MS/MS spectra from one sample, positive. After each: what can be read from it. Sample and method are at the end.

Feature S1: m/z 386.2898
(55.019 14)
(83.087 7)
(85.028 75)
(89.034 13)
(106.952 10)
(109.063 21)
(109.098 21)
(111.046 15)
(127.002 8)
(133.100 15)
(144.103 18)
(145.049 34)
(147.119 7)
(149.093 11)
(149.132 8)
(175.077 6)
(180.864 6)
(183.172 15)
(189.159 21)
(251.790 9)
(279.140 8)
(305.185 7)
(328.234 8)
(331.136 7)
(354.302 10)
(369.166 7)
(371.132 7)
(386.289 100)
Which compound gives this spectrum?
acylcarnitine; CAR 14:1;O; C21H39NO5; [M+H]+. It comes off at 9.2 min.
Peaks: m/z 386.289 C21H40NO5+ (precursor); m/z 149.132 C11H17+; m/z 145.049 C6H9O4+; m/z 127.002 C5H3O4+; m/z 85.028 C4H5O2+

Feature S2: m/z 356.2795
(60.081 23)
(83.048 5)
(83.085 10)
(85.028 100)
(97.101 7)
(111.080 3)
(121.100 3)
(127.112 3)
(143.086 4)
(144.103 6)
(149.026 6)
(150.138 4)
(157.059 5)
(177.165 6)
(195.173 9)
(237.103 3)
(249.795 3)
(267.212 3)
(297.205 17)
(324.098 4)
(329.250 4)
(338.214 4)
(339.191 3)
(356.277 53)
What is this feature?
Level 3: CAR 13:1 | C20H37NO4 | [M+H]+. It comes off at 9.4 min.
Peaks: m/z 356.277 C20H38NO4+ (precursor); m/z 297.205 C17H29O4+ (loss of C3H9N); m/z 195.173 C13H23O+ (loss of C7H15NO3); m/z 143.086 C11H11+; m/z 97.101 C7H13+; m/z 85.028 C4H5O2+; m/z 83.085 C6H11+; m/z 83.048 C5H7O+; m/z 60.081 C3H10N+

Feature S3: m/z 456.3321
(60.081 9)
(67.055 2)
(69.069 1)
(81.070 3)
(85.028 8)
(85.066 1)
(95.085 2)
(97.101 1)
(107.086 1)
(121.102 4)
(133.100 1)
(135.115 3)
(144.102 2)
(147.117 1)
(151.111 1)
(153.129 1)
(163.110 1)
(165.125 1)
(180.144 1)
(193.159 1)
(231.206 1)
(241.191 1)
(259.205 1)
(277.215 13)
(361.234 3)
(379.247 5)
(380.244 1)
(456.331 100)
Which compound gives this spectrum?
Lipid: CAR 18:2;O2 (C25H45NO6, [M+H]+). It comes off at 9.4 min.
Peaks: m/z 456.331 C25H46NO6+ (precursor); m/z 379.247 C22H35O5+ (loss of C3H11NO); m/z 277.215 C18H29O2+ (loss of C7H17NO4); m/z 193.159 C13H21O+; m/z 151.111 C10H15O+; m/z 147.117 C11H15+; m/z 144.102 C7H14NO2+; m/z 121.102 C9H13+; m/z 107.086 C8H11+; m/z 97.101 C7H13+; m/z 95.085 C7H11+; m/z 85.028 C4H5O2+; m/z 81.070 C6H9+; m/z 69.069 C5H9+; m/z 60.081 C3H10N+

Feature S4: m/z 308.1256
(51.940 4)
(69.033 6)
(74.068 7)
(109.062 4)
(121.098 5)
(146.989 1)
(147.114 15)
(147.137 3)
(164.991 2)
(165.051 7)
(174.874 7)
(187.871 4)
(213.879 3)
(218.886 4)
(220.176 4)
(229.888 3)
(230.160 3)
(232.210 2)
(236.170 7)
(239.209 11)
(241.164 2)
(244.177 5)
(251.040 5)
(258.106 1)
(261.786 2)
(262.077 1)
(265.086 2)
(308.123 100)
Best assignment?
No annotation. It comes off at 9.5 min.

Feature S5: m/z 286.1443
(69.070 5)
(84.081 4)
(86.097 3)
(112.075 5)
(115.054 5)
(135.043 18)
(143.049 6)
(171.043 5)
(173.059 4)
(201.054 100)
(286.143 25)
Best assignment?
C17H19NO3, seen as [M+H]+. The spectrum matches Piperine, O=C(C=CC=Cc1ccc2c(c1)OCO2)N1CCCCC1 (MSI level 2). Compound class: Alkaloids and derivatives. It comes off at 9.5 min.
Peaks: m/z 286.143 C17H20NO3+ (precursor); m/z 201.054 C12H9O3+ (loss of C5H11N); m/z 173.059 C11H9O2+ (loss of C6H11NO); m/z 171.043 C11H7O2+ (loss of C6H13NO); m/z 143.049 C10H7O+ (loss of C7H13NO2); m/z 135.043 C8H7O2+ (loss of C9H13NO); m/z 115.054 C9H7+ (loss of C8H13NO3); m/z 112.075 C6H10NO+ (loss of C11H10O2); m/z 86.097 C5H12N+; m/z 84.081 C5H10N+ tetrahydropyridinium (piperidine type); m/z 69.070 C5H9+

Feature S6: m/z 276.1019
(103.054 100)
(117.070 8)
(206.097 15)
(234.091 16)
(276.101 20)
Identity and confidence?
oxaprozin, O=C(O)CCc1nc(-c2ccccc2)c(-c2ccccc2)o1; C18H15NO3, [M+H-H2O]+. No standard was run. (p = 0.91). It comes off at 9.5 min.
Structure candidates for C18H15NO3 [M+H-H2O]+, most likely first: oxaprozin, O=C(O)CCc1nc(-c2ccccc2)c(-c2ccccc2)o1 (91%); not listed (9%)
Peaks: m/z 276.101 C18H14NO2+ (precursor); m/z 234.091 C16H12NO+ (loss of C2H2O); m/z 206.097 C15H12N+ (loss of C3H2O2); m/z 117.070 C9H9+ (loss of C9H5NO2); m/z 103.054 C8H7+ (loss of C10H7NO2)

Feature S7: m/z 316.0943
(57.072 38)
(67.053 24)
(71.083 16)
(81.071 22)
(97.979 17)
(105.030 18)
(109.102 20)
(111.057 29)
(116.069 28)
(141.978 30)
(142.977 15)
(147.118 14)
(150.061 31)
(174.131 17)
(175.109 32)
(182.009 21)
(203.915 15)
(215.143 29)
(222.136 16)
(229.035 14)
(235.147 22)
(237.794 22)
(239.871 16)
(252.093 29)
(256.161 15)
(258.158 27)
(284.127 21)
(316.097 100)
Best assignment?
Unknown. It comes off at 9.6 min.

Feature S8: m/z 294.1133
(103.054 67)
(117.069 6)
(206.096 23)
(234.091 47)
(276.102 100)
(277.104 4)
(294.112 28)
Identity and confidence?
[M+H]+, C18H15NO3, O=C(O)CCc1nc(-c2ccccc2)c(-c2ccccc2)o1, oxaprozin [level 2]. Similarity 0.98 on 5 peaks. It comes off at 9.6 min.
Peaks: m/z 294.112 C18H16NO3+ (precursor); m/z 276.102 C18H14NO2+ (loss of H2O); m/z 234.091 C16H12NO+ (loss of C2H4O2); m/z 206.096 C15H12N+ (loss of C3H4O3); m/z 117.069 C9H9+ (loss of C9H7NO3); m/z 103.054 C8H7+ (loss of C10H9NO3)

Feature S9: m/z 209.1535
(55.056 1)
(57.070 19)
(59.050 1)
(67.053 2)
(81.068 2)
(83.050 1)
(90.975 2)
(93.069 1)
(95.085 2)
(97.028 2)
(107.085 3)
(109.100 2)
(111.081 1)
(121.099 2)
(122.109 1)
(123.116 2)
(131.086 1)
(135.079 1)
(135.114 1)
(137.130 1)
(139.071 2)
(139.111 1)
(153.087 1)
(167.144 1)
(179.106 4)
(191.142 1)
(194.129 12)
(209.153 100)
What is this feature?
Ion formula C13H21O2+; adduct and structure open. (p = 0.99). It comes off at 9.6 min.
Peaks: m/z 209.153 C13H21O2+ (precursor); m/z 194.129 C12H18O2+•; m/z 179.106 C11H15O2+ (loss of C2H6); m/z 167.144 C11H19O+ (loss of C2H2O); m/z 139.111 C9H15O+ (loss of C4H6O); m/z 135.079 C9H11O+ (loss of C4H10O); m/z 123.116 C9H15+ (loss of C4H6O2); m/z 111.081 C7H11O+ (loss of C6H10O); m/z 107.085 C8H11+ (loss of C5H10O2); m/z 97.028 C5H5O2+ (loss of C8H16); m/z 95.085 C7H11+ (loss of C6H10O2); m/z 93.069 C7H9+ (loss of C6H12O2); m/z 59.050 C3H7O+ (loss of C10H14O); m/z 57.070 C4H9+ (loss of C9H12O2)

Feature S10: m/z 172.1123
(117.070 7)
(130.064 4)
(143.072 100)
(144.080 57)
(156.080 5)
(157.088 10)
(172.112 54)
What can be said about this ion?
Ion formula C12H14N+; adduct and structure open. (p = 1.00). It comes off at 9.7 min.
Peaks: m/z 172.112 C12H14N+ (precursor); m/z 157.088 C11H11N+•; m/z 156.080 C11H10N+ (loss of CH4); m/z 144.080 C10H10N+ (loss of C2H4); m/z 143.072 C10H9N+•; m/z 117.070 C9H9+ (loss of C3H5N)

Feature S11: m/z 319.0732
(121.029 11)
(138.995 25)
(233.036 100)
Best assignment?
Fenofibric acid, CC(C)(Oc1ccc(C(=O)c2ccc(Cl)cc2)cc1)C(=O)O; C17H15ClO4, [M+H]+. No standard was run. Class: Benzene and substituted derivatives. (p = 0.97). It comes off at 9.7 min.
Structure candidates for C17H15ClO4 [M+H]+, most likely first: Fenofibric acid, CC(C)(Oc1ccc(C(=O)c2ccc(Cl)cc2)cc1)C(=O)O (97%); not listed (3%)
Peaks: m/z 233.036 C13H10ClO2+ (loss of C4H6O2); m/z 138.995 C7H4ClO+ (loss of C10H12O3); m/z 121.029 C7H5O2+ (loss of C10H11ClO2)

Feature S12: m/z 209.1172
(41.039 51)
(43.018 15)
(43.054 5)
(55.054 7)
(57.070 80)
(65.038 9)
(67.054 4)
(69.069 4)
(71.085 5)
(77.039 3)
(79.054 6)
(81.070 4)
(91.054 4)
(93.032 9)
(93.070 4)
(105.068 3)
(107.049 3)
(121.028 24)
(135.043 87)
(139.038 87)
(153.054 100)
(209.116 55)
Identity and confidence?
Ion formula C12H17O3+; adduct and structure open. (p = 0.99). It comes off at 9.8 min.
Peaks: m/z 209.116 C12H17O3+ (precursor); m/z 153.054 C8H9O3+ (loss of C4H8); m/z 139.038 C7H7O3+ (loss of C5H10); m/z 135.043 C8H7O2+ (loss of C4H10O); m/z 121.028 C7H5O2+ (loss of C5H12O); m/z 93.070 C7H9+ (loss of C5H8O3); m/z 93.032 C6H5O+ (loss of C6H12O2); m/z 79.054 C6H7+ (loss of C6H10O3); m/z 71.085 C5H11+ (loss of C7H6O3); m/z 65.038 C5H5+ (loss of C7H12O3); m/z 57.070 C4H9+ (loss of C8H8O3); m/z 55.054 C4H7+ (loss of C8H10O3); m/z 43.054 C3H7+ (loss of C9H10O3); m/z 43.018 C2H3O+ (loss of C10H14O2); m/z 41.039 C3H5+ (loss of C9H12O3)

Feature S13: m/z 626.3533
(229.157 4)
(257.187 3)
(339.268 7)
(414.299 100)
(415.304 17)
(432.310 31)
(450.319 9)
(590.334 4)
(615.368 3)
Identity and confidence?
C32H52NO11+; most likely C32H51NO11 as [M+H]+. No structure assigned. (p = 0.94). It comes off at 9.8 min.
Structure candidates for C32H51NO11 [M+H]+, most likely first: CC(CCC(=O)NCC(=O)O)C1CCC2C3CCC4CC(OC5OC(C(=O)O)C(O)C(O)C5O)CCC4(C)C3CC(O)C12C (in silico) (17%); Glycochenodeoxycholic acid 3-glucuronide, CC(CCC(=O)NCC(=O)O)C1CCC2C3C(O)CC4CC(OC5OC(C(=O)O)C(O)C(O)C5O)CCC4(C)C3CCC12C (15%); not listed (68%)
Peaks: m/z 450.319 C26H44NO5+ (loss of C6H8O6); m/z 432.310 C26H42NO4+ (loss of C6H10O7); m/z 414.299 C26H40NO3+; m/z 339.268 C24H35O+

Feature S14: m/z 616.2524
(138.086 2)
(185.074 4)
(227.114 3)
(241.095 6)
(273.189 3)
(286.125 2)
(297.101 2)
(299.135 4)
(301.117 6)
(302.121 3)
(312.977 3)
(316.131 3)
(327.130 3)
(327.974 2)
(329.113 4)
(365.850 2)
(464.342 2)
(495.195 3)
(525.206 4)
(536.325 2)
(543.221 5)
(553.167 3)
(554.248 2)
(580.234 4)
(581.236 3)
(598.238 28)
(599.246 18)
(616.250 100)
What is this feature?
Unknown. It comes off at 10.0 min.

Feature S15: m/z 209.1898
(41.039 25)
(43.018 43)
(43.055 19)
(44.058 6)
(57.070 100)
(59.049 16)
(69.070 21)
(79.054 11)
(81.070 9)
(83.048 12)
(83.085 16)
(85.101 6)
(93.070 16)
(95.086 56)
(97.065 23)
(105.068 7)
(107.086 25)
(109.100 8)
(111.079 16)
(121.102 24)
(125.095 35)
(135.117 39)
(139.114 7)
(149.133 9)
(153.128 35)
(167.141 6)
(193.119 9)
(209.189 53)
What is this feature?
Ion formula C14H25O+; adduct and structure open. (p = 1.00). It comes off at 10.0 min.
Peaks: m/z 209.189 C14H25O+ (precursor); m/z 153.128 C10H17O+ (loss of C4H8); m/z 135.117 C10H15+ (loss of C4H10O); m/z 125.095 C8H13O+ (loss of C6H12); m/z 121.102 C9H13+ (loss of C5H12O); m/z 111.079 C7H11O+ (loss of C7H14); m/z 109.100 C8H13+ (loss of C6H12O); m/z 107.086 C8H11+ (loss of C6H14O); m/z 97.065 C6H9O+ (loss of C8H16); m/z 95.086 C7H11+ (loss of C7H14O); m/z 93.070 C7H9+ (loss of C7H16O); m/z 85.101 C6H13+ (loss of C8H12O); m/z 83.085 C6H11+ (loss of C8H14O); m/z 83.048 C5H7O+ (loss of C9H18); m/z 81.070 C6H9+ (loss of C8H16O); m/z 79.054 C6H7+ (loss of C8H18O); m/z 69.070 C5H9+ (loss of C9H16O); m/z 59.049 C3H7O+ (loss of C11H18); m/z 57.070 C4H9+ (loss of C10H16O); m/z 43.055 C3H7+ (loss of C11H18O); m/z 43.018 C2H3O+ (loss of C12H22); m/z 41.039 C3H5+ (loss of C11H20O)

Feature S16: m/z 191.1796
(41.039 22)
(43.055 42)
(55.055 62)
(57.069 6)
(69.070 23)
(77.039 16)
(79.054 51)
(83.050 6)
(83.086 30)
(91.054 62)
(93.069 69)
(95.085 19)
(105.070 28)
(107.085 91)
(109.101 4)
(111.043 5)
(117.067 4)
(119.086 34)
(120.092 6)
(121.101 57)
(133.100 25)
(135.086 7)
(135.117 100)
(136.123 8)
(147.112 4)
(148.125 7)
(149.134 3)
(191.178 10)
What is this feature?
Ion formula C14H23+; adduct and structure open. (p = 1.00). It comes off at 10.0 min.
Peaks: m/z 191.178 C14H23+ (precursor); m/z 135.117 C10H15+ (loss of C4H8); m/z 121.101 C9H13+ (loss of C5H10); m/z 119.086 C9H11+ (loss of C5H12); m/z 107.085 C8H11+ (loss of C6H12); m/z 105.070 C8H9+ (loss of C6H14); m/z 95.085 C7H11+ (loss of C7H12); m/z 93.069 C7H9+ (loss of C7H14); m/z 91.054 C7H7+ (loss of C7H16); m/z 83.086 C6H11+ (loss of C8H12); m/z 79.054 C6H7+ (loss of C8H16); m/z 77.039 C6H5+ (loss of C8H18); m/z 69.070 C5H9+ (loss of C9H14); m/z 57.069 C4H9+ (loss of C10H14); m/z 55.055 C4H7+ (loss of C10H16); m/z 43.055 C3H7+ (loss of C11H16); m/z 41.039 C3H5+ (loss of C11H18)

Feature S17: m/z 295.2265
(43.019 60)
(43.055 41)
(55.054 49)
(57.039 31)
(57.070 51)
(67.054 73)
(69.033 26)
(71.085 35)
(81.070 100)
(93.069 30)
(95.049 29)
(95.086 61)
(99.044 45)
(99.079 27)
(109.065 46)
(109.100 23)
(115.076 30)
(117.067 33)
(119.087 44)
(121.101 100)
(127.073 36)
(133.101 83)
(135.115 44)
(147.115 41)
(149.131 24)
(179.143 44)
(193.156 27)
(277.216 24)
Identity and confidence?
Ion formula C18H31O3+; adduct and structure open. (p = 1.00). It comes off at 10.2 min.
Peaks: m/z 277.216 C18H29O2+ (loss of H2O); m/z 179.143 C12H19O+ (loss of C6H12O2); m/z 133.101 C10H13+ (loss of C8H18O3); m/z 121.101 C9H13+ (loss of C9H18O3); m/z 109.100 C8H13+ (loss of C10H18O3); m/z 109.065 C7H9O+ (loss of C11H22O2); m/z 99.044 C5H7O2+ (loss of C13H24O); m/z 95.049 C6H7O+; m/z 93.069 C7H9+; m/z 81.070 C6H9+; m/z 71.085 C5H11+; m/z 69.033 C4H5O+; m/z 67.054 C5H7+; m/z 57.070 C4H9+; m/z 55.054 C4H7+; m/z 43.055 C3H7+

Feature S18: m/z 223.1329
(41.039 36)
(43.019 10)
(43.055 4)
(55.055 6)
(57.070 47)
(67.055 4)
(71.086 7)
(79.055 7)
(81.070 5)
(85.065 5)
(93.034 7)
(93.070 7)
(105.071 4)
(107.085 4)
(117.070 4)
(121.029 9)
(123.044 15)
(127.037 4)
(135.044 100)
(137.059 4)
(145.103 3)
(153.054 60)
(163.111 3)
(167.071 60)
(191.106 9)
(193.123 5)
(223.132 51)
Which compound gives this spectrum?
Ion formula C13H19O3+; adduct and structure open. (p = 0.99). It comes off at 10.3 min.
Peaks: m/z 223.132 C13H19O3+ (precursor); m/z 191.106 C12H15O2+ (loss of CH4O); m/z 167.071 C9H11O3+ (loss of C4H8); m/z 153.054 C8H9O3+ (loss of C5H10); m/z 135.044 C8H7O2+ (loss of C5H12O); m/z 123.044 C7H7O2+ (loss of C6H12O); m/z 121.029 C7H5O2+ (loss of C6H14O); m/z 107.085 C8H11+ (loss of C5H8O3); m/z 93.070 C7H9+ (loss of C6H10O3); m/z 93.034 C6H5O+ (loss of C7H14O2); m/z 85.065 C5H9O+ (loss of C8H10O2); m/z 81.070 C6H9+ (loss of C7H10O3); m/z 79.055 C6H7+ (loss of C7H12O3); m/z 71.086 C5H11+ (loss of C8H8O3); m/z 67.055 C5H7+ (loss of C8H12O3); m/z 57.070 C4H9+ (loss of C9H10O3); m/z 55.055 C4H7+ (loss of C9H12O3); m/z 43.055 C3H7+ (loss of C10H12O3); m/z 43.019 C2H3O+ (loss of C11H16O2); m/z 41.039 C3H5+ (loss of C10H14O3)

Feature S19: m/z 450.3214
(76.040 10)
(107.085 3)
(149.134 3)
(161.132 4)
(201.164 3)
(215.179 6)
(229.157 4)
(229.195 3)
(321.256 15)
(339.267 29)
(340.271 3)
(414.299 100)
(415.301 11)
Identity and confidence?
Glycoursodeoxycholic acid, CC(CCC(=O)NCC(=O)O)C1CCC2C3C(O)CC4CC(O)CCC4(C)C3CCC12C or a close isomer (C26H43NO5, [M+H]+). Class: Steroids and steroid derivatives. (p = 0.97). It comes off at 10.4 min.
Structure candidates for C26H43NO5 [M+H]+, most likely first: glycodeoxycholic acid, CC(CCC(=O)NCC(=O)O)C1CCC2C3CCC4CC(O)CCC4(C)C3CC(O)C12C (30%); Glycoursodeoxycholic acid, CC(CCC(=O)NCC(=O)O)C1CCC2C3C(O)CC4CC(O)CCC4(C)C3CCC12C (11%); not listed (59%)
Peaks: m/z 414.299 C26H40NO3+ (loss of 2 H2O); m/z 339.267 C24H35O+ (loss of C2H9NO4); m/z 321.256 C24H33+ (loss of C2H11NO5); m/z 229.157 C16H21O+; m/z 215.179 C16H23+; m/z 76.040 C2H6NO2+

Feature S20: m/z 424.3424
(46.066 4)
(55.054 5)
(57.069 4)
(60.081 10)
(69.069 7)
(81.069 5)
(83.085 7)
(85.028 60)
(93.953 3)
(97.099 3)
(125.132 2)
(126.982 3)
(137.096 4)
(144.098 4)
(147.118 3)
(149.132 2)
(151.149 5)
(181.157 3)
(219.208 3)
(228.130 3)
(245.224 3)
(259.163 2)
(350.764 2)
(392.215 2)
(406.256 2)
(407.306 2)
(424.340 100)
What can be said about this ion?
Ion formula C25H46NO4+; adduct and structure open. Class: Fatty Acyls. (p = 1.00). It comes off at 10.4 min.
Peaks: m/z 424.340 C25H46NO4+ (precursor); m/z 181.157 C12H21O+; m/z 151.149 C11H19+; m/z 137.096 C9H13O+; m/z 85.028 C4H5O2+; m/z 83.085 C6H11+; m/z 81.069 C6H9+; m/z 69.069 C5H9+; m/z 60.081 C3H10N+; m/z 57.069 C4H9+; m/z 55.054 C4H7+; m/z 46.066 C2H8N+

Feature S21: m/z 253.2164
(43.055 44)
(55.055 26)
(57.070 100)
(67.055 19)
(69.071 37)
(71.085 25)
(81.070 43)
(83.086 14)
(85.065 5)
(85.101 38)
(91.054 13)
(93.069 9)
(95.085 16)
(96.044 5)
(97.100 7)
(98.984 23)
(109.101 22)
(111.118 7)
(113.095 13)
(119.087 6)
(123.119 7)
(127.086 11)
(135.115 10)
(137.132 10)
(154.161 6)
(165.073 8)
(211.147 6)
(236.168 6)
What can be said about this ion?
Ion formula C16H29O2+; adduct and structure open. (p = 0.99). It comes off at 10.6 min.
Peaks: m/z 137.132 C10H17+ (loss of C6H12O2); m/z 109.101 C8H13+ (loss of C8H16O2); m/z 95.085 C7H11+ (loss of C9H18O2); m/z 93.069 C7H9+ (loss of C9H20O2); m/z 91.054 C7H7+ (loss of C9H22O2); m/z 85.101 C6H13+ (loss of C10H16O2); m/z 85.065 C5H9O+ (loss of C11H20O); m/z 83.086 C6H11+ (loss of C10H18O2); m/z 81.070 C6H9+ (loss of C10H20O2); m/z 71.085 C5H11+ (loss of C11H18O2); m/z 57.070 C4H9+ (loss of C12H20O2); m/z 55.055 C4H7+ (loss of C12H22O2); m/z 43.055 C3H7+

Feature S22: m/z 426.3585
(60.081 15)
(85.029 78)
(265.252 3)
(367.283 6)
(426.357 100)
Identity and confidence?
Ion formula C25H48NO4+; adduct and structure open. Class: Fatty Acyls. (p = 1.00). It comes off at 10.6 min.
Peaks: m/z 426.357 C25H48NO4+ (precursor); m/z 367.283 C22H39O4+ (loss of C3H9N); m/z 85.029 C4H5O2+; m/z 60.081 C3H10N+

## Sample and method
Sample origin: Homo sapiens
MS platform: 6545 Q-TOF LC/MS
Dose: 5 uL injection
Method: reversed-phase LC
Data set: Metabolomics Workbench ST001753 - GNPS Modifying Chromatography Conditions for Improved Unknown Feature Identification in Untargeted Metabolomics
